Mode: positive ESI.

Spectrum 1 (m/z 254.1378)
- short (≤ 15 %): 71.0491 [C4H7O+],93.0695 [C7H9+],107.0852 [C8H11+],119.0854 [C9H11+],121.1007,189.1274,217.1214,235.1064,235.1680
- medium (15–50 %): 69.0699 [C5H9+],81.0699 [C6H9+],95.0854 [C7H11+],97.0648 [C6H9O+],99.0439 [C5H7O2+],149.0960 [C10H13O+],153.0654,163.0730,166.1221 [C10H16NO+ (loss of C3H4O3)],177.0906 [C11H13O2+ (loss of C2H7NO2)],180.1017 [C10H14NO2+ (loss of C3H6O2)],201.0909 [C13H13O2+ (loss of 2 H2O + NH3)],208.1324 [C12H18NO2+ (loss of CH2O2)],212.1280 [C11H18NO3+ (loss of C2H2O)],219.1363,226.1428 [C12H20NO3+ (loss of CO)],235.0611,235.1321,236.0440,237.0758,237.1473
- tall (> 50 %): 69.0335 [C4H5O+],173.0957 [C12H13O+ (loss of CH7NO3)],191.1063 [C12H15O2+ (loss of CH5NO2)],219.1013 [C13H15O3+ (loss of H2O + NH3)],237.1114 [C13H17O4+ (loss of NH3)],254.1394 [C13H20NO4+ (precursor)]
What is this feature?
Composition C13H20NO4+; not identified further. Confidence 1.00. It comes off at 3.4 min.

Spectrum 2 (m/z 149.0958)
- short (≤ 15 %): 55.0181 [C3H3O+ (loss of C7H10)],65.0385,67.0540 [C5H7+ (loss of C5H6O)],69.0334,80.0493,81.0696,82.0651,83.0488 [C5H7O+ (loss of C5H6)],91.0538 [C7H7+ (loss of C3H6O)],94.0649,94.0731,95.0490,103.0539 [C8H7+ (loss of C2H6O)],105.0695 [C8H9+ (loss of C2H4O)],107.0486 [C7H7O+ (loss of C3H6)],108.0439,121.0645 [C8H9O+ (loss of C2H4)],122.0596,122.0963,122.1042,131.0235,131.0487,132.0430,132.0803,133.0641 [C9H9O+ (loss of CH4)]
- medium (15–50 %): 79.0541 [C6H7+ (loss of C4H6O)],93.0697 [C7H9+ (loss of C3H4O)],105.0332 [C7H5O+ (loss of C3H8)],106.0649,107.0853 [C8H11+ (loss of C2H2O)],121.0281,121.1009,131.0855 [C10H11+ (loss of H2O)]
- tall (> 50 %): 149.0958 [C10H13O+ (precursor)]
Which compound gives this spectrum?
Composition C10H13O+; not identified further. Confidence 1.00. It comes off at 3.4 min.

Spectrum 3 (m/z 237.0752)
- short (≤ 15 %): 69.0334 [C4H5O+],135.0801 [C9H11O+],147.0437 [C9H7O2+ (loss of C3H6O3)],153.0543 [C8H9O3+ (loss of C4H4O2)],163.0750 [C10H11O2+ (loss of C2H2O3)],192.0733,197.0440 [C9H9O5+ (loss of C3H4)],220.0680
- medium (15–50 %): 191.0699 [C11H11O3+ (loss of CH2O2)],193.0491 [C10H9O4+ (loss of C2H4O)]
- tall (> 50 %): 219.0646 [C12H11O4+ (loss of H2O)],237.0752 [C12H13O5+ (precursor)]
Best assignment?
Composition C12H13O5+; not identified further. Likely class: Organooxygen compounds. Confidence 1.00. It comes off at 3.3 min.

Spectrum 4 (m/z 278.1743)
- short (≤ 15 %): 67.0542 [C5H7+],69.0334 [C4H5O+],79.0542 [C6H7+],81.0697 [C6H9+],93.0697 [C7H9+],95.0853 [C7H11+],107.0853 [C8H11+],109.1010 [C8H13+],118.0648 [C8H8N+],121.1009,133.1007 [C10H13+],135.0801 [C9H11O+],135.1164 [C10H15+],136.0425,145.1009 [C11H13+],149.0229 [C8H5O3+],162.0905 [C10H12NO+],163.0750 [C10H11O2+],200.1429 [C14H18N+ (loss of C2H6O3)],217.0851,218.1533 [C14H20NO+ (loss of C2H4O2)],219.0647,221.0811,232.0681,232.1688 [C15H22NO+ (loss of CH2O2)],233.0812,242.1535 [C16H20NO+ (loss of 2 H2O)],243.0655,259.0593,260.0620,260.1379,261.0748,261.1705
- medium (15–50 %): 86.0598 [C4H8NO+],260.1638 [C16H22NO2+ (loss of H2O)]
- tall (> 50 %): 278.1744 [C16H24NO3+ (precursor)]
Annotation?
Ion C16H24NO3+, likely [M+H]+ of C16H23NO3; structure open. Confidence 0.74. It comes off at 3.4 min.

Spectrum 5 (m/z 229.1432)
- short (≤ 15 %): 55.0544 [C4H7+],56.9650,57.0337 [C3H5O+],59.0493 [C3H7O+],69.0335 [C4H5O+],69.0698,71.0490 [C4H7O+],81.0698 [C6H9+],83.0853 [C6H11+],85.0646,91.0539,93.0697 [C7H9+],95.0854 [C7H11+],107.0853 [C8H11+],110.1042,111.0802 [C7H11O+],119.0854 [C9H11+],133.1011 [C10H13+ (loss of C2H8O4)],137.0957 [C9H13O+ (loss of C3H8O3)],147.1167 [C11H15+ (loss of CH6O4)],151.1114,155.1064 [C9H15O2+ (loss of C3H6O2)],175.1109 [C12H15O+ (loss of 3 H2O)],183.1130,193.1220 [C12H17O2+ (loss of 2 H2O)],195.1014,211.1318 [C12H19O3+ (loss of H2O)],212.0717,213.1115 [C11H17O4+ (loss of CH4)],219.0645
- medium (15–50 %): 173.1170 [C9H17O3+ (loss of C3H4O)]
- tall (> 50 %): 67.0542 [C5H7+],109.1010 [C8H13+],229.1422 [C12H21O4+ (precursor)]
What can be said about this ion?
Ion C12H21O4+, likely [M+H]+ of C12H20O4; structure open. Confidence 0.93. It comes off at 3.4 min.

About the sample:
Sample origin: Alternaria
Acquired on: Q Exactive
Sample metadata: time: 3 weeks; extract: ethyl acetate; material: fungal culture extract; method: C18 reverse phase, positive ESI, Q Exactive
Data set: Chemical and Genetic Fungal Diversity
MassIVE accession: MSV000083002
